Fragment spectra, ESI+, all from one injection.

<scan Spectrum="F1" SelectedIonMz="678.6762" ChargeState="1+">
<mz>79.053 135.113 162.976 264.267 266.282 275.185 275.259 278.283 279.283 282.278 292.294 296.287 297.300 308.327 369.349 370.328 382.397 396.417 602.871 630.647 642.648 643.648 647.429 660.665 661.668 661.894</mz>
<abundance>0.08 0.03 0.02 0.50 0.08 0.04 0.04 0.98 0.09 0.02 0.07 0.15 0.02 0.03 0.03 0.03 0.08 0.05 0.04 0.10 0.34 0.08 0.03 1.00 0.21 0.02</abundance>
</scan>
Cer 44:1;O2, C44H87NO3, [M+H]+; ceramide by its class-specific fragments.
Peak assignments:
660.665 C44H86NO2+ loss of H2O
278.283 C19H36N+
264.267 C18H34N+

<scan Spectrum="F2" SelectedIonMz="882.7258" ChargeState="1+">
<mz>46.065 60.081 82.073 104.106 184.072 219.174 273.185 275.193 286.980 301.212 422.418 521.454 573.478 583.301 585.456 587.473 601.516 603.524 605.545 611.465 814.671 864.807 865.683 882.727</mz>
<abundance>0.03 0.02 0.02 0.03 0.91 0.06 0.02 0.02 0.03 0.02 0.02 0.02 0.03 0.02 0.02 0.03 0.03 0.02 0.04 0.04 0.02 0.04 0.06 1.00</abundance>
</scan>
ether phosphatidylcholine; PC O-44:3; C52H100NO7P; [M+H]+.
Peak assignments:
882.727 precursor
219.174 C15H23O+
184.072 C5H15NO4P+

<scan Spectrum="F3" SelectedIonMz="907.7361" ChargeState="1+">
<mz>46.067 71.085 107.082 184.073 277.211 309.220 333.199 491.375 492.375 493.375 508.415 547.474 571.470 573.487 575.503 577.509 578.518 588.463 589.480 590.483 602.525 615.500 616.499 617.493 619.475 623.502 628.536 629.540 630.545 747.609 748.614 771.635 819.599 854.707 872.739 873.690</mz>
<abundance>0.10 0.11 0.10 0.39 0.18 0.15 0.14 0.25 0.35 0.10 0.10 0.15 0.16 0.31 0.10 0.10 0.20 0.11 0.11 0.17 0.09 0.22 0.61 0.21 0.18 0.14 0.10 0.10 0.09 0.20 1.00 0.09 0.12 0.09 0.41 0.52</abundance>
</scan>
No annotation.

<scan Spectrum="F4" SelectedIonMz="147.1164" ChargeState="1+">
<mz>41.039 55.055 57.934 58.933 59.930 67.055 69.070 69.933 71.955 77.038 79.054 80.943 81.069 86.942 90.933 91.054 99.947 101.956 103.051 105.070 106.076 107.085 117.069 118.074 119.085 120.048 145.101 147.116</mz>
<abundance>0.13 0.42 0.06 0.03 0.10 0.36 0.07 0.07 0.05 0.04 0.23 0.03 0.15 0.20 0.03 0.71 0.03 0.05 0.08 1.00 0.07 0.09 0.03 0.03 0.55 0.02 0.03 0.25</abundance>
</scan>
The ion is C11H15+. (p = 1.00).
Peak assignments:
147.116 precursor
119.085 C9H11+ loss of C2H4
107.085 C8H11+ loss of C3H4
105.070 C8H9+ loss of C3H6
91.054 C7H7+ loss of C4H8
81.069 C6H9+ loss of C5H6
79.054 C6H7+ loss of C5H8
77.038 C6H5+ loss of C5H10
69.070 C5H9+ loss of C6H6
67.055 C5H7+ loss of C6H8
55.055 C4H7+ loss of C7H8
41.039 C3H5+

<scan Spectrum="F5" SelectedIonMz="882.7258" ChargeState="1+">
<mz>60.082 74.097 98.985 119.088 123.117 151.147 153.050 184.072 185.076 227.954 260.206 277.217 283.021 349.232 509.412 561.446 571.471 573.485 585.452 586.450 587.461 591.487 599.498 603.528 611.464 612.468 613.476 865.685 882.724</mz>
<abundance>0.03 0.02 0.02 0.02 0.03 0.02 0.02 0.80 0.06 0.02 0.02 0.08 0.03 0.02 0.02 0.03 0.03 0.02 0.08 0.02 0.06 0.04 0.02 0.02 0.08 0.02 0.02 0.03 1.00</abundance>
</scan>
ether phosphatidylcholine; PC O-44:3; C52H100NO7P; [M+H]+.
Peak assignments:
882.724 precursor
611.464 C35H66NO5P+•
591.487 C37H68O3P+
184.072 C5H15NO4P+

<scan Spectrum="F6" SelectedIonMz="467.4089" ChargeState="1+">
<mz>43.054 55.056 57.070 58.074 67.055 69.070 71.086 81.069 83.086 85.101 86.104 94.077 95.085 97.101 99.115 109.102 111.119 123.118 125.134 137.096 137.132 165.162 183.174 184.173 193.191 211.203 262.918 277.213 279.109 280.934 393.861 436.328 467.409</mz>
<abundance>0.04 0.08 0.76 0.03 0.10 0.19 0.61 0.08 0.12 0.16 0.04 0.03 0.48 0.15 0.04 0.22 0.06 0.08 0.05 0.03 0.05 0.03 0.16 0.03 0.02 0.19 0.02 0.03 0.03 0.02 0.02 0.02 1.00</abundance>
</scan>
Tentative composition C29H55O4+.
Peak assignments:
467.409 precursor
183.174 C12H23O+
137.132 C10H17+
137.096 C9H13O+
109.102 C8H13+
97.101 C7H13+
95.085 C7H11+
85.101 C6H13+
83.086 C6H11+
71.086 C5H11+
69.070 C5H9+
67.055 C5H7+
57.070 C4H9+
43.054 C3H7+

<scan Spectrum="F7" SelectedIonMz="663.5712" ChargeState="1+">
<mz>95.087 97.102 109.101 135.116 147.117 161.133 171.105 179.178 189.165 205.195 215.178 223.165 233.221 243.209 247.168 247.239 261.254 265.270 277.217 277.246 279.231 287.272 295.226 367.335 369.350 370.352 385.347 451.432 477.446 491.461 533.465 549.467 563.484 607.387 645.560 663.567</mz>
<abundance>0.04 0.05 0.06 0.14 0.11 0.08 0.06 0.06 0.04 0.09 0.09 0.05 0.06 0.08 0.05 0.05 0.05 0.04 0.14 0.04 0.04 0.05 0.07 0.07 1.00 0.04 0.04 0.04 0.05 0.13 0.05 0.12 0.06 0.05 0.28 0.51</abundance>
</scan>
Tentative composition C45H75O3+. Likely class: Steroids and steroid derivatives. (p = 0.80).
Peak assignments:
663.567 precursor
645.560 C45H73O2+ loss of H2O
549.467 C38H61O2+
491.461 C36H59+
477.446 C35H57+
385.347 C27H45O+
369.350 C27H45+
367.335 C27H43+
295.226 C18H31O3+
287.272 C21H35+
279.231 C18H31O2+
277.217 C18H29O2+
247.168 C16H23O2+
243.209 C18H27+
215.178 C16H23+
205.195 C15H25+
161.133 C12H17+
147.117 C11H15+
135.116 C10H15+
109.101 C8H13+
97.102 C7H13+

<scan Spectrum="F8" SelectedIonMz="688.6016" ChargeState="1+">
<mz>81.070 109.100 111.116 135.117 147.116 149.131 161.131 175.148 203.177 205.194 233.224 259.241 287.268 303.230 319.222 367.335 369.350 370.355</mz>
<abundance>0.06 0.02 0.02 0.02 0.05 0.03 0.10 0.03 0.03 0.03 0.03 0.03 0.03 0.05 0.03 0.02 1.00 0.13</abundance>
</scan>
[M+NH4]+ of CE 20:5, C47H74O2 (rule-based lipid annotation).
Peak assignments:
369.350 C27H45+
147.116 C11H15+
81.070 C6H9+

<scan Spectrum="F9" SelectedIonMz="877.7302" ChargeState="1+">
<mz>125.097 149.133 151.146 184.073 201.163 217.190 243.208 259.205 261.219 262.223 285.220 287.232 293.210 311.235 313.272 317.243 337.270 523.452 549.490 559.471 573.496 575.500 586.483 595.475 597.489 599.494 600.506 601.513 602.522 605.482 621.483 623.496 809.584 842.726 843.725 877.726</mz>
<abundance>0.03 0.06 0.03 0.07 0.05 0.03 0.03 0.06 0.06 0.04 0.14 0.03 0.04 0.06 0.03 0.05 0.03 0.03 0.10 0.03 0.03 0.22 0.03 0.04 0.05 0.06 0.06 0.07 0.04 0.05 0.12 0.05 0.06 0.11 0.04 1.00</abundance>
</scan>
Unknown.

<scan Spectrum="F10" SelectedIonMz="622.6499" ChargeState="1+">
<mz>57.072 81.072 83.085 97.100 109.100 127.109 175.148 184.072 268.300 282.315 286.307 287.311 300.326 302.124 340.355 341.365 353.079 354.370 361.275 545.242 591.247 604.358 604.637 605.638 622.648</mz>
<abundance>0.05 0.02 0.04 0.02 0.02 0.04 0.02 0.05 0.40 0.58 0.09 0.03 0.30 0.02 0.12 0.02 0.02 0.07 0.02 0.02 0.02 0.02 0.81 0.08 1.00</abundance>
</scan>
C41H84NO2+; most likely C41H83NO2 as [M+H]+. No structure assigned. (p = 0.95).
Peak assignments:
622.648 precursor
604.637 C41H82NO+ loss of H2O
300.326 C19H42NO+
282.315 C19H40N+
268.300 C18H38N+
83.085 C6H11+
Candidates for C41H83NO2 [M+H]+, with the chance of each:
CCCCCCCCCCCCCCCCCCCCCCC(=O)NC(C)C(O)CCCCCCCCCCCCCCC (in silico), p=11%
none of these, p=89%

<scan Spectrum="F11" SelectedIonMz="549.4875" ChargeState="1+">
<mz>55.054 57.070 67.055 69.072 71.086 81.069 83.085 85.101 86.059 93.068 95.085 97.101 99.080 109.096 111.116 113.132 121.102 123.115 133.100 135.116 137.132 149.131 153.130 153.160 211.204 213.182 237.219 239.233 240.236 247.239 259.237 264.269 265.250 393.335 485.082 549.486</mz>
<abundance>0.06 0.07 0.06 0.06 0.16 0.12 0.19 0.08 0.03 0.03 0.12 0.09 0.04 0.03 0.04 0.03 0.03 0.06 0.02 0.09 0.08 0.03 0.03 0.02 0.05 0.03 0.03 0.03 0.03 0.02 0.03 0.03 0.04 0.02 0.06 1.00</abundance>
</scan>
C35H65O4+; most likely C35H66O5 as [M+H-H2O]+. No structure assigned. Likely class: Glycerolipids. (p = 0.92).
Peak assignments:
549.486 precursor
393.335 C25H45O3+
149.131 C11H17+
137.132 C10H17+
135.116 C10H15+
133.100 C10H13+
121.102 C9H13+
113.132 C8H17+
111.116 C8H15+
99.080 C6H11O+
97.101 C7H13+
95.085 C7H11+
85.101 C6H13+
83.085 C6H11+
81.069 C6H9+
71.086 C5H11+
67.055 C5H7+
57.070 C4H9+
55.054 C4H7+

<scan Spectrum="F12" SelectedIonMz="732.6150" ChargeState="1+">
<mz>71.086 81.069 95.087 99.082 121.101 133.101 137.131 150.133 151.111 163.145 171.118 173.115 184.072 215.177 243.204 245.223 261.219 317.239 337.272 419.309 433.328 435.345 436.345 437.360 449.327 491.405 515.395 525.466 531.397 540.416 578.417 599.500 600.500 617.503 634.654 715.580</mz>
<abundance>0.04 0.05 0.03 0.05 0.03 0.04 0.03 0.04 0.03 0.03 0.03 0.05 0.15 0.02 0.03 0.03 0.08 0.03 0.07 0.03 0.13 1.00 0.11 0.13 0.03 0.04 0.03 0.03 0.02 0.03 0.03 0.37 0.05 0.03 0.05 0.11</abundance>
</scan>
[M+NH4]+ of TG 42:4, C45H78O6 (rule-based lipid annotation).
Peak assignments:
600.500 C38H66NO4+
599.500 C39H67O4+
435.345 C27H47O4+
337.272 C21H37O3+
81.069 C6H9+
71.086 C5H11+

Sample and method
Organism: Homo sapiens
MS platform: 6545 Q-TOF LC/MS
Study: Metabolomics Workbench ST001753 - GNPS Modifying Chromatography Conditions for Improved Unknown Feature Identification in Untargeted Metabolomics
